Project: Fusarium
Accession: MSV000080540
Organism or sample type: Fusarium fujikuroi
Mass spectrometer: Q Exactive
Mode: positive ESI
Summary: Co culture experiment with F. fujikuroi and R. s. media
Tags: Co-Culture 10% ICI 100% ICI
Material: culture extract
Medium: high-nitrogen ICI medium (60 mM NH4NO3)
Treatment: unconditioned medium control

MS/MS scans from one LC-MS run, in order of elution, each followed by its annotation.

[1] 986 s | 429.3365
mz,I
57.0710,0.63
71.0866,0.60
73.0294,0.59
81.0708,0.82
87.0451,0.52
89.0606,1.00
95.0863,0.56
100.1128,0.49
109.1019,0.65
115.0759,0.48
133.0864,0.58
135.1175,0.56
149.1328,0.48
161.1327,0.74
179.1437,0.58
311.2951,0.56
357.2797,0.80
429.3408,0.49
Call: Composition C28H45O3+; not identified further. Class: Steroids and steroid derivatives.
Assigned peaks: 57.0710 C4H9+; 71.0866 C5H11+; 73.0294 C3H5O2+; 81.0708 C6H9+; 87.0451 C4H7O2+; 95.0863 C7H11+; 109.1019 C8H13+; 115.0759 C6H11O2+; 135.1175 C10H15+; 149.1328 C11H17+; 161.1327 C12H17+; 179.1437 C12H19O+; 311.2951 C20H39O2+; 357.2797 C24H37O2+ (C4H8O lost); 429.3408 C28H45O3+ precursor

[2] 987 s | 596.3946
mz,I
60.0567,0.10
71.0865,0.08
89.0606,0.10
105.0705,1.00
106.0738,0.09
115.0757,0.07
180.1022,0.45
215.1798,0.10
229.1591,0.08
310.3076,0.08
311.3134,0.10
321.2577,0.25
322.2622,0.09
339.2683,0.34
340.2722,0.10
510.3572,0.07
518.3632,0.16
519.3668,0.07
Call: C36H54NO6+; most likely C36H53NO6 as [M+H]+. No structure assigned.
Assigned peaks: 71.0865 C5H11+; 105.0705 C8H9+; 115.0757 C6H11O2+; 180.1022 C10H14NO2+; 215.1798 C16H23+; 229.1591 C16H21O+; 321.2577 C24H33+; 339.2683 C24H35O+; 510.3572 C32H48NO4+ (C4H6O2 lost); 518.3632 C34H48NO3+ (C2H6O3 lost)

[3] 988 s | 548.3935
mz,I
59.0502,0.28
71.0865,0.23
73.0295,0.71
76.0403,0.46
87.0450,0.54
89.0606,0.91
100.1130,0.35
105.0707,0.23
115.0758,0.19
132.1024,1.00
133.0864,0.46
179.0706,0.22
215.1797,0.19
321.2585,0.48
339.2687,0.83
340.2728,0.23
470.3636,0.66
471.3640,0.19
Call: C32H54NO6+; most likely C32H53NO6 as [M+H]+. No structure assigned. Class: Steroids and steroid derivatives.
Assigned peaks: 59.0502 C3H7O+; 71.0865 C5H11+; 73.0295 C3H5O2+; 76.0403 C2H6NO2+; 87.0450 C4H7O2+; 100.1130 C6H14N+; 105.0707 C8H9+; 115.0758 C6H11O2+; 132.1024 C6H14NO2+; 179.0706 C10H11O3+; 215.1797 C16H23+; 339.2687 C24H35O+; 470.3636 C30H48NO3+ (C2H6O3 lost)

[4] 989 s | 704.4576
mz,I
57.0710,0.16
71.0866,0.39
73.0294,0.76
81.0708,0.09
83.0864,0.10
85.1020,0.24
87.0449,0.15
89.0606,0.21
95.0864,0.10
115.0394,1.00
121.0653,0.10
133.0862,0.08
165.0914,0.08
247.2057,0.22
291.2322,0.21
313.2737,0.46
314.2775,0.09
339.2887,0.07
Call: C36H66NO12+; most likely C36H62O12 as [M+NH4]+. No structure assigned.
Assigned peaks: 57.0710 C4H9+; 71.0866 C5H11+; 73.0294 C3H5O2+; 81.0708 C6H9+; 83.0864 C6H11+; 85.1020 C6H13+; 87.0449 C4H7O2+; 89.0606 C4H9O2+; 95.0864 C7H11+; 115.0394 C5H7O3+; 121.0653 C8H9O+; 133.0862 C6H13O3+; 165.0914 C10H13O2+; 247.2057 C17H27O+; 291.2322 C19H31O2+; 313.2737 C19H37O3+

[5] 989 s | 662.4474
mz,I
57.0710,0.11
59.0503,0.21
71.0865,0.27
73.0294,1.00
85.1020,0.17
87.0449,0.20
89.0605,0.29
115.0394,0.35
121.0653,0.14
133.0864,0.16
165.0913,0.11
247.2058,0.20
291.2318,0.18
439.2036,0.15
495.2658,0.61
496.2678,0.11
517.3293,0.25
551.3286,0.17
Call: Composition C34H64NO11+; not identified further. Class: Benzene and substituted derivatives.
Assigned peaks: 57.0710 C4H9+; 59.0503 C3H7O+; 71.0865 C5H11+; 73.0294 C3H5O2+; 85.1020 C6H13+; 87.0449 C4H7O2+; 89.0605 C4H9O2+; 115.0394 C5H7O3+; 121.0653 C8H9O+; 133.0864 C6H13O3+; 165.0913 C10H13O2+; 247.2058 C17H27O+; 291.2318 C19H31O2+; 517.3293 C26H47NO9+•

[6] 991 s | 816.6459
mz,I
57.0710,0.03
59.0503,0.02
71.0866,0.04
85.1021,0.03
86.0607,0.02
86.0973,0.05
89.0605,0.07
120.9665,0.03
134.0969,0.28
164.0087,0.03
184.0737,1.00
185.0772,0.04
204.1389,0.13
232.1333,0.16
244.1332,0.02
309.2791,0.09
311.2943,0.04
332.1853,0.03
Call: PC 38:1, C46H90NO8P, [M+H]+; phosphatidylcholine by its class-specific fragments.
Assigned peaks: 86.0973 C5H12N+; 134.0969 C9H12N+; 184.0737 C5H15NO4P+; 204.1389 C13H18NO+; 232.1333 C14H18NO2+; 309.2791 C20H37O2+

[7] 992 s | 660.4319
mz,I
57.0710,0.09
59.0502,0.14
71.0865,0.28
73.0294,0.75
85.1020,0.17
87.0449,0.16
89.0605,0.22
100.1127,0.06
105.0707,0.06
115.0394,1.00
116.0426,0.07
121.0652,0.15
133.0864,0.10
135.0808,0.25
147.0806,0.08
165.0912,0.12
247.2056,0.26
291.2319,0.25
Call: C34H62NO11+; most likely C34H58O11 as [M+NH4]+. No structure assigned.
Assigned peaks: 57.0710 C4H9+; 59.0502 C3H7O+; 71.0865 C5H11+; 73.0294 C3H5O2+; 85.1020 C6H13+; 87.0449 C4H7O2+; 89.0605 C4H9O2+; 105.0707 C8H9+; 115.0394 C5H7O3+; 121.0652 C8H9O+; 133.0864 C6H13O3+; 135.0808 C9H11O+; 147.0806 C10H11O+; 165.0912 C10H13O2+; 247.2056 C17H27O+; 291.2319 C19H31O2+

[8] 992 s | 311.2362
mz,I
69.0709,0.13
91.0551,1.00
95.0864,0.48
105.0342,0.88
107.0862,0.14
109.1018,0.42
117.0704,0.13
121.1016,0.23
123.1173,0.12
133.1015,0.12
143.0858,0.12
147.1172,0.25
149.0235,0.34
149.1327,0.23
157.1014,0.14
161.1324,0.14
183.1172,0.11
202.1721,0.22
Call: The ion is best explained as C22H31O+.
Assigned peaks: 69.0709 C5H9+; 91.0551 C7H7+; 95.0864 C7H11+; 105.0342 C7H5O+; 107.0862 C8H11+; 109.1018 C8H13+; 117.0704 C9H9+; 121.1016 C9H13+; 123.1173 C9H15+; 133.1015 C10H13+; 143.0858 C11H11+; 147.1172 C11H15+; 149.1327 C11H17+; 157.1014 C12H13+; 161.1324 C12H17+; 183.1172 C14H15+; 202.1721 C15H22+•

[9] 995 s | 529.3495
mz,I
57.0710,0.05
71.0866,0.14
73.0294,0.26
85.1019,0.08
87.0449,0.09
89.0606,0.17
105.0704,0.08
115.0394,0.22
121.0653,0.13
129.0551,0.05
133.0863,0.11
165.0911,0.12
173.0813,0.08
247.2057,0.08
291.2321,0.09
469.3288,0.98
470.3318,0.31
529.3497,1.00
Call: C30H50NaO6+; most likely C30H50O6 as [M+Na]+. No structure assigned.
Assigned peaks: 57.0710 C4H9+; 71.0866 C5H11+; 73.0294 C3H5O2+; 85.1019 C6H13+; 87.0449 C4H7O2+; 105.0704 C8H9+; 115.0394 C5H7O3+; 121.0653 C8H9O+; 129.0551 C6H9O3+; 165.0911 C10H13O2+; 173.0813 C8H13O4+; 247.2057 C17H27O+; 469.3288 C28H46NaO4+ (C2H4O2 lost); 529.3497 C30H50NaO6+ precursor

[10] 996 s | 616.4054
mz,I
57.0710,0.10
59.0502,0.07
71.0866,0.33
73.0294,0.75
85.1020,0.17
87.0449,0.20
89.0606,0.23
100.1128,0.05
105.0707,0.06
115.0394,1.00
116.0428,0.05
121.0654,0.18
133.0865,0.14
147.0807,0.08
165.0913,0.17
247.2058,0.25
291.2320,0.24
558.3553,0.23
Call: C32H58NO10+; most likely C32H54O10 as [M+NH4]+. No structure assigned.
Assigned peaks: 57.0710 C4H9+; 59.0502 C3H7O+; 71.0866 C5H11+; 73.0294 C3H5O2+; 85.1020 C6H13+; 87.0449 C4H7O2+; 89.0606 C4H9O2+; 105.0707 C8H9+; 115.0394 C5H7O3+; 121.0654 C8H9O+; 133.0865 C6H13O3+; 147.0807 C10H11O+; 165.0913 C10H13O2+; 247.2058 C17H27O+; 291.2320 C19H31O2+

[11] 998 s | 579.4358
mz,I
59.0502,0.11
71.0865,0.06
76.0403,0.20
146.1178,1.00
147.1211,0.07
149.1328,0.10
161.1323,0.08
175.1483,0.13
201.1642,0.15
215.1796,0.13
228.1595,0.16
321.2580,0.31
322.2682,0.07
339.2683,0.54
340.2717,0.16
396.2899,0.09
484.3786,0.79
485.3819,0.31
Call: C33H59N2O6+; most likely C33H55NO6 as [M+NH4]+. No structure assigned. Class: Steroids and steroid derivatives.
Assigned peaks: 59.0502 C3H7O+; 71.0865 C5H11+; 76.0403 C2H6NO2+; 146.1178 C7H16NO2+; 149.1328 C11H17+; 161.1323 C12H17+; 175.1483 C13H19+; 201.1642 C15H21+; 215.1796 C16H23+; 228.1595 C12H22NO3+; 484.3786 C31H50NO3+ (C2H9NO3 lost)

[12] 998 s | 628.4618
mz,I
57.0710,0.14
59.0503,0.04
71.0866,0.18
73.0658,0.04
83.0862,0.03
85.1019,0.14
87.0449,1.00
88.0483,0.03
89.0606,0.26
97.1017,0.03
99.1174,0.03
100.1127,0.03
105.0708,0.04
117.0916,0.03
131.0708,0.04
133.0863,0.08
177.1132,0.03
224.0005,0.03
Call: C31H66NO11+; most likely C31H62O11 as [M+NH4]+. No structure assigned.
Assigned peaks: 57.0710 C4H9+; 59.0503 C3H7O+; 71.0866 C5H11+; 73.0658 C4H9O+; 85.1019 C6H13+; 87.0449 C4H7O2+; 89.0606 C4H9O2+; 105.0708 C8H9+; 133.0863 C6H13O3+

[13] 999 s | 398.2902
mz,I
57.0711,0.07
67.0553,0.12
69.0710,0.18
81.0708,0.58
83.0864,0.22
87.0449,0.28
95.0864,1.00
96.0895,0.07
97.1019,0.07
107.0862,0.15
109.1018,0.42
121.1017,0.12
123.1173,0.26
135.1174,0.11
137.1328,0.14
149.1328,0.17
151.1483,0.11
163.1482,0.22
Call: C22H40NO5+; most likely C22H36O5 as [M+NH4]+. No structure assigned.
Assigned peaks: 57.0711 C4H9+; 67.0553 C5H7+; 69.0710 C5H9+; 81.0708 C6H9+; 83.0864 C6H11+; 87.0449 C4H7O2+; 95.0864 C7H11+; 97.1019 C7H13+; 107.0862 C8H11+; 109.1018 C8H13+; 121.1017 C9H13+; 123.1173 C9H15+; 135.1174 C10H15+; 137.1328 C10H17+; 149.1328 C11H17+; 151.1483 C11H19+; 163.1482 C12H19+

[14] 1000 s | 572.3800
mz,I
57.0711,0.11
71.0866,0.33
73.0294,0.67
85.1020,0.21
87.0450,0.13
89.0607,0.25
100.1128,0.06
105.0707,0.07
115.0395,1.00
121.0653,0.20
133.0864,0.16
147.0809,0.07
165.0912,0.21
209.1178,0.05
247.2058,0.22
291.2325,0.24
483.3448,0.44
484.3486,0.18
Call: C30H54NO9+; most likely C30H50O9 as [M+NH4]+. No structure assigned.
Assigned peaks: 57.0711 C4H9+; 71.0866 C5H11+; 73.0294 C3H5O2+; 85.1020 C6H13+; 87.0450 C4H7O2+; 89.0607 C4H9O2+; 105.0707 C8H9+; 115.0395 C5H7O3+; 121.0653 C8H9O+; 133.0864 C6H13O3+; 147.0809 C10H11O+; 165.0912 C10H13O2+; 209.1178 C12H17O3+; 247.2058 C17H27O+; 291.2325 C19H31O2+

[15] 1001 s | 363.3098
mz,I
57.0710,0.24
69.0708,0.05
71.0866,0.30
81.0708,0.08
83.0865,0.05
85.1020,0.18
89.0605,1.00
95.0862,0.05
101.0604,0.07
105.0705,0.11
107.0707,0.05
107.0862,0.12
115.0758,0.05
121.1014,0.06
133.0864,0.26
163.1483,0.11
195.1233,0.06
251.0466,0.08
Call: Level 3: C20H42O5 | [M+H]+ | 3,6,9,12-Tetraoxatetracosan-1-ol or isomer | CCCCCCCCCCCCOCCOCCOCCOCCO Chain isomers are possible.
Assigned peaks: 57.0710 C4H9+; 69.0708 C5H9+; 71.0866 C5H11+; 83.0865 C6H11+; 85.1020 C6H13+; 107.0707 C4H11O3+; 195.1233 C8H19O5+

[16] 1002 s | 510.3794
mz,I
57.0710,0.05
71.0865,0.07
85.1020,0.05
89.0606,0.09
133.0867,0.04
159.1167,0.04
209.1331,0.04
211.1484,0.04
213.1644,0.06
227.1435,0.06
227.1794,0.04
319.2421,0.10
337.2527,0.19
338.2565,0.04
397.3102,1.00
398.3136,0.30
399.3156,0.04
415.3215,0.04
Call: C29H52NO6+; most likely C29H48O6 as [M+NH4]+. No structure assigned. Class: Steroids and steroid derivatives.
Assigned peaks: 57.0710 C4H9+; 71.0865 C5H11+; 85.1020 C6H13+; 159.1167 C12H15+; 209.1331 C16H17+; 213.1644 C16H21+; 227.1435 C16H19O+; 227.1794 C17H23+; 397.3102 C27H41O2+; 415.3215 C27H43O3+ (C2H9NO3 lost)

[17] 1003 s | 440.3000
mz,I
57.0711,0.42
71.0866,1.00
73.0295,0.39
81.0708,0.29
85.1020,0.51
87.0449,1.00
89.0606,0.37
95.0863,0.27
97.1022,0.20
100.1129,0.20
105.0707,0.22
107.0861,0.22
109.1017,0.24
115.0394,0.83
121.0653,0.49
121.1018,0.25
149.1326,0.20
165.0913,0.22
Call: Composition C24H42NO6+; not identified further.
Assigned peaks: 57.0711 C4H9+; 71.0866 C5H11+; 73.0295 C3H5O2+; 81.0708 C6H9+; 85.1020 C6H13+; 87.0449 C4H7O2+; 95.0863 C7H11+; 97.1022 C7H13+; 105.0707 C8H9+; 107.0861 C8H11+; 109.1017 C8H13+; 115.0394 C5H7O3+; 121.0653 C8H9O+; 121.1018 C9H13+; 149.1326 C11H17+; 165.0913 C10H13O2+

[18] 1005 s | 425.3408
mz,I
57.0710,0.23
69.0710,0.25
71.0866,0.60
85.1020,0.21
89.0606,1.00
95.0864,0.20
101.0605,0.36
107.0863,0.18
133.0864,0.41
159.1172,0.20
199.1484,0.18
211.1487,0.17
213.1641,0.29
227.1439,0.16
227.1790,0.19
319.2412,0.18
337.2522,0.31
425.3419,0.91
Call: Composition C29H45O2+; not identified further. Another ion of the same compound would help confirm this.
Assigned peaks: 57.0710 C4H9+; 69.0710 C5H9+; 71.0866 C5H11+; 85.1020 C6H13+; 95.0864 C7H11+; 101.0605 C5H9O2+; 107.0863 C8H11+; 159.1172 C12H15+; 199.1484 C15H19+; 211.1487 C16H19+; 213.1641 C16H21+; 227.1439 C16H19O+; 227.1790 C17H23+; 337.2522 C24H33O+ (C5H12O lost); 425.3419 C29H45O2+ precursor

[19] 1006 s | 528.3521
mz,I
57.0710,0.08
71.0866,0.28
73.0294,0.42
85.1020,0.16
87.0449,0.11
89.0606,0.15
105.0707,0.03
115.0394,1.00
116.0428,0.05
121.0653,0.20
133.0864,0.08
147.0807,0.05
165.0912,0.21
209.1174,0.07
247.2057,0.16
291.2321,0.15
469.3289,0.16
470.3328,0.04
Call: C28H50NO8+; most likely C28H46O8 as [M+NH4]+. No structure assigned.
Assigned peaks: 57.0710 C4H9+; 71.0866 C5H11+; 73.0294 C3H5O2+; 85.1020 C6H13+; 87.0449 C4H7O2+; 115.0394 C5H7O3+; 121.0653 C8H9O+; 147.0807 C10H11O+; 165.0912 C10H13O2+; 209.1174 C12H17O3+; 247.2057 C17H27O+; 291.2321 C19H31O2+

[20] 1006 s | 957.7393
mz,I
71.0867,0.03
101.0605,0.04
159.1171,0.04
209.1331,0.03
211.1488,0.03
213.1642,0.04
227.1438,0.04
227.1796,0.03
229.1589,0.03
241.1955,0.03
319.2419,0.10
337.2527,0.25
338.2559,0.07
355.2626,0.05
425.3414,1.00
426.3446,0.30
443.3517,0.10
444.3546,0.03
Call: Composition C58H101O10+; not identified further. Class: Steroids and steroid derivatives.
Assigned peaks: 101.0605 C5H9O2+; 159.1171 C12H15+; 213.1642 C16H21+; 227.1438 C16H19O+; 319.2419 C24H31+; 337.2527 C24H33O+; 355.2626 C24H35O2+; 425.3414 C29H45O2+; 443.3517 C29H47O3+

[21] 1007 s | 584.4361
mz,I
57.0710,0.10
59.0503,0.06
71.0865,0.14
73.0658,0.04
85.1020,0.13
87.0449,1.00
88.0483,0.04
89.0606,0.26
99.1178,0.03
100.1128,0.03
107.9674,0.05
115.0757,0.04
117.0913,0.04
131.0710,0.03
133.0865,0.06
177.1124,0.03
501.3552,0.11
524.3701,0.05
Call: C29H62NO10+; most likely C29H58O10 as [M+NH4]+. No structure assigned.
Possible structures for C29H58O10 [M+NH4]+ (probability): CCCCCCCCCCCOCCOCCOCCOCCOCCOCCOCCOCCC(=O)OC (in silico): 9%; CCCCCCCCCCCOCCOCCOCCOCCOCCOCCOCCOCCOC(C)=O (in silico): 6%; something else: 85%
Assigned peaks: 57.0710 C4H9+; 59.0503 C3H7O+; 71.0865 C5H11+; 73.0658 C4H9O+; 85.1020 C6H13+; 87.0449 C4H7O2+; 89.0606 C4H9O2+; 117.0913 C6H13O2+; 133.0865 C6H13O3+

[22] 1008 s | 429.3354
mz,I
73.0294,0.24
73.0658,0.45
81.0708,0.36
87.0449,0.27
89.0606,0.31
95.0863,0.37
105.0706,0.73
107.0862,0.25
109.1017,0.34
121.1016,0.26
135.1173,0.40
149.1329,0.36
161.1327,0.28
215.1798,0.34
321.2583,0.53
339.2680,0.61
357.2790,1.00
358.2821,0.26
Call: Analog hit: ChenoDeoxyCholic acid | CC(CCC(=O)O)C1CCC2C3C(O)CC4CC(O)CCC4(C)C3CCC12C | [M+H-H2O]+ | delta +54.0470 | +C4H6. Ion formula C28H45O3+. The scaffold is a hypothesis.
Assigned peaks: 81.0708 C6H9+; 95.0863 C7H11+; 105.0706 C8H9+; 107.0862 C8H11+; 109.1017 C8H13+; 121.1016 C9H13+; 135.1173 C10H15+; 149.1329 C11H17+; 161.1327 C12H17+; 215.1798 C16H23+; 339.2680 C24H35O+ (C4H10O2 lost); 357.2790 C24H37O2+ (C4H8O lost)

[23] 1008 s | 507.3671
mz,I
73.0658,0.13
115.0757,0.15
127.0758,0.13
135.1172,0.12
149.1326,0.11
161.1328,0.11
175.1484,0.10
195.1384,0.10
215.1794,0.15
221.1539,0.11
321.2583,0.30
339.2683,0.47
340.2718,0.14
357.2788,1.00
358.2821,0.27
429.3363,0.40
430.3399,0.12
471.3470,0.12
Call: C30H51O6+; most likely C30H50O6 as [M+H]+. No structure assigned. Class: Steroids and steroid derivatives.
Assigned peaks: 73.0658 C4H9O+; 115.0757 C6H11O2+; 127.0758 C7H11O2+; 135.1172 C10H15+; 149.1326 C11H17+; 161.1328 C12H17+; 175.1484 C13H19+; 195.1384 C12H19O2+; 215.1794 C16H23+; 221.1539 C14H21O2+; 357.2788 C24H37O2+; 429.3363 C28H45O3+ (C2H6O3 lost); 471.3470 C30H47O4+ (2 H2O lost)

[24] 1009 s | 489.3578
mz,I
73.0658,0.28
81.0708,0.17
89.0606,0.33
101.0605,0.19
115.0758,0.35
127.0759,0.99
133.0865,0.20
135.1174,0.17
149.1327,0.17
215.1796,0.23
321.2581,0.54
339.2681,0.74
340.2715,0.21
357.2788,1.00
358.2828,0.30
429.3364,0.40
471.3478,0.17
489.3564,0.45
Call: Composition C30H49O5+; not identified further. Class: Steroids and steroid derivatives.
Assigned peaks: 73.0658 C4H9O+; 81.0708 C6H9+; 101.0605 C5H9O2+; 115.0758 C6H11O2+; 127.0759 C7H11O2+; 135.1174 C10H15+; 149.1327 C11H17+; 215.1796 C16H23+; 339.2681 C24H35O+; 357.2788 C24H37O2+; 429.3364 C28H45O3+ (C2H4O2 lost); 471.3478 C30H47O4+ (H2O lost); 489.3564 C30H49O5+ precursor

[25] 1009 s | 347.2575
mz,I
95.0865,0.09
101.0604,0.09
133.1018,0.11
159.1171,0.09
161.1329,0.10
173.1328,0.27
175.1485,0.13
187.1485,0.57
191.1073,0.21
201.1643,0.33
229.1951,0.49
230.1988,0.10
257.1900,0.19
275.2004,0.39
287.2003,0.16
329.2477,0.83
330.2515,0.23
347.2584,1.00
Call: Composition C22H35O3+; not identified further.
Assigned peaks: 95.0865 C7H11+; 101.0604 C5H9O2+; 133.1018 C10H13+; 159.1171 C12H15+; 161.1329 C12H17+; 173.1328 C13H17+; 175.1485 C13H19+; 187.1485 C14H19+; 191.1073 C12H15O2+; 201.1643 C15H21+; 229.1951 C17H25+; 257.1900 C18H25O+ (C4H10O2 lost); 275.2004 C18H27O2+ (C4H8O lost); 287.2003 C19H27O2+ (C3H8O lost); 329.2477 C22H33O2+ (H2O lost); 347.2584 C22H35O3+ precursor

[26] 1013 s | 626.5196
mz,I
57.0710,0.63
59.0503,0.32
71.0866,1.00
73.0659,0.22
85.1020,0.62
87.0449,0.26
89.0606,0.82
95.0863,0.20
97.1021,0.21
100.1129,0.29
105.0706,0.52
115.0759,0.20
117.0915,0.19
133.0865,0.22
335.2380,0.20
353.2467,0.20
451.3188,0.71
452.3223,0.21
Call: Composition C33H72NO9+; not identified further.
Assigned peaks: 57.0710 C4H9+; 59.0503 C3H7O+; 71.0866 C5H11+; 73.0659 C4H9O+; 85.1020 C6H13+; 87.0449 C4H7O2+; 95.0863 C7H11+; 97.1021 C7H13+; 105.0706 C8H9+; 115.0759 C6H11O2+; 117.0915 C6H13O2+

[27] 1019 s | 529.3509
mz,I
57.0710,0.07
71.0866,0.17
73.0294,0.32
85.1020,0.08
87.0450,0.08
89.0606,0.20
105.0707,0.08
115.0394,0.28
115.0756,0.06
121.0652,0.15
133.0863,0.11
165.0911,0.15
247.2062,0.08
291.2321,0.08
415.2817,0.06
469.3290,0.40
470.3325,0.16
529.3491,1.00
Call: C30H50NaO6+; most likely C30H50O6 as [M+Na]+. No structure assigned.
Assigned peaks: 57.0710 C4H9+; 71.0866 C5H11+; 73.0294 C3H5O2+; 85.1020 C6H13+; 87.0450 C4H7O2+; 105.0707 C8H9+; 115.0394 C5H7O3+; 115.0756 C6H11O2+; 121.0652 C8H9O+; 165.0911 C10H13O2+; 247.2062 C17H27O+; 415.2817 C24H40NaO4+; 469.3290 C28H46NaO4+ (C2H4O2 lost); 529.3491 C30H50NaO6+ precursor
